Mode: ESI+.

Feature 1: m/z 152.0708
50.910 / 67
59.059 / 58
65.080 / 60
90.062 / 68
92.049 / 67 C6H6N+
110.060 / 960 C6H8NO+
118.003 / 65
134.061 / 80 C8H8NO+
139.043 / 75
152.070 / 999 precursor
ID: Ion C8H10NO2+, likely [M+H]+ of C8H9NO2; structure open. (p = 0.98). Observed at 1.9 min.
Candidates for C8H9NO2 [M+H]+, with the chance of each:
3-Acetamidophenol, CC(=O)Nc1cccc(O)c1 (32%)
Acetaminophen, CC(=O)Nc1ccc(O)cc1 (7%)
not listed (61%)

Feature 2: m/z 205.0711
57.034 / 345 C3H5O+
57.070 / 91 C4H9+
61.029 / 144 C2H5O2+
71.013 / 149 C3H3O2+
73.075 / 47
85.028 / 124 C4H5O2+
86.096 / 87
89.023 / 105 C3H5O3+
99.008 / 66 C4H3O3+
103.039 / 158 C4H7O3+
113.023 / 847 C5H5O3+
121.029 / 126 C7H5O2+
128.950 / 65
131.034 / 112 C5H7O4+
149.024 / 999
187.060 / 420 C8H11O5+
ID: Formula only (level 4): ion C8H13O6+; adduct uncertain. Observed at 1.3 min.

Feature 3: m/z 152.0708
92.058 / 65
110.060 / 999 C6H8NO+
136.983 / 61
152.071 / 860 precursor
ID: Ion C8H10NO2+, likely [M+H]+ of C8H9NO2; structure open. (p = 0.94). Observed at 1.5 min.
Candidates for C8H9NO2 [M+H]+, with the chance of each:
Acetaminophen, CC(=O)Nc1ccc(O)cc1 (27%)
not listed (73%)

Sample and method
Source: Homo sapiens
Instrument: Q Exactive
Treatment: after Trikafta
Clinical group: cystic fibrosis
Project: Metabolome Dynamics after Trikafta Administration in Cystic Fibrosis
